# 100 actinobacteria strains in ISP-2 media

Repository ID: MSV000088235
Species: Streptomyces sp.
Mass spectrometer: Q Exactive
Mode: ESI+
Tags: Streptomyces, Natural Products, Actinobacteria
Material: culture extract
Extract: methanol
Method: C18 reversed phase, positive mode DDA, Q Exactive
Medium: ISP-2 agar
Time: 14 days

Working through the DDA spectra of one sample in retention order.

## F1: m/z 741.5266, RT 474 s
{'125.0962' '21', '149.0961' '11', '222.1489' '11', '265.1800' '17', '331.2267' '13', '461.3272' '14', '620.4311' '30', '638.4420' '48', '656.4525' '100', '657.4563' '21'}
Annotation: Ion C40H73N2O10+, likely [M+NH4]+ of C40H69NO10; structure open. Confidence 0.95.
Possible structures for C40H69NO10 [M+NH4]+ (probability): 13% COC1CC(CC2CCC(C)C(C(C)C(N)=O)O2)OC2(OC(C)(C3CCC(C)(C4OC(C5OC(O)(CO)C(C)CC5C)CC4C)O3)CC2C)C1C (in silico); 3% COC1CC(CC(O)CCC(C)C=C(C)C(N)=O)OC2(OC(C)(C3CCC(C)(C4OC(C5OC(O)(CO)C(C)CC5C)CC4C)O3)CC2C)C1C (in silico); 84% none of these

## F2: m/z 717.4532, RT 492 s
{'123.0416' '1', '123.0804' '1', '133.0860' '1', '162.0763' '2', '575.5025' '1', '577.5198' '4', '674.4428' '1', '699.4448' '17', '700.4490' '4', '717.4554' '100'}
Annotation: Ion C39H66NaO10+, likely [M+Na]+ of C39H66O10; structure open. Another ion of the same compound would help confirm this. Confidence 0.92.

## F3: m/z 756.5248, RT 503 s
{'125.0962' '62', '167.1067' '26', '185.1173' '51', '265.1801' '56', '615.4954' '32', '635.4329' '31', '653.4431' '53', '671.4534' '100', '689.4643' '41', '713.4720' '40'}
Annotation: Peaks explained: 671.4534 C40H63O8+, 265.1801 C16H25O3+, 125.0962 C8H13O+. Ion formula C41H74NO11+; adduct and structure open. Confidence 0.99.

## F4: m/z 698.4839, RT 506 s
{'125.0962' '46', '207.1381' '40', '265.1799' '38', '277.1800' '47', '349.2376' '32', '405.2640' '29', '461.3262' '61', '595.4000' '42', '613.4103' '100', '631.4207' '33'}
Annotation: Ion C38H68NO10+, likely [M+NH4]+ of C38H64O10; structure open. Confidence 0.98.

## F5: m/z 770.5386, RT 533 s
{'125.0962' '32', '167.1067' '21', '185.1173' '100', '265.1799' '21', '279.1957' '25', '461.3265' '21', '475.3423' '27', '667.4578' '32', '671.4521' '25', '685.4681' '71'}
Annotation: Ion C42H76NO11+, likely [M+NH4]+ of C42H72O11; structure open. Confidence 0.92.

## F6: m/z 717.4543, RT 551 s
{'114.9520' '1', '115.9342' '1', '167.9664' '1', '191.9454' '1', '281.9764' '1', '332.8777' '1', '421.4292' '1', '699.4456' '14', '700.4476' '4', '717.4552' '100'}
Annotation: Ion C39H66NaO10+, likely [M+Na]+ of C39H66O10; structure open. Another ion of the same compound would help confirm this. Confidence 0.93.

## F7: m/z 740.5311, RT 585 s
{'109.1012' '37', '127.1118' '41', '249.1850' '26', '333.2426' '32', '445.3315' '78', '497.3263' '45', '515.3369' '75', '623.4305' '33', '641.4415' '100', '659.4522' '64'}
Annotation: Peaks explained: 659.4522 C39H63O8+, 641.4415 C39H61O7+, 445.3315 C28H45O4+, 127.1118 C8H15O+. Ion C41H74NO10+, likely [M+NH4]+ of C41H70O10; structure open. Confidence 0.97.

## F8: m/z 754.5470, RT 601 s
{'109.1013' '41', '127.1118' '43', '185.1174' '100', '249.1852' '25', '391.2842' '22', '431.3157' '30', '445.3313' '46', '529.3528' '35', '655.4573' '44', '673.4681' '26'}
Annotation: Ion C42H76NO10+, likely [M+NH4]+ of C42H72O10; structure open. Confidence 0.99.
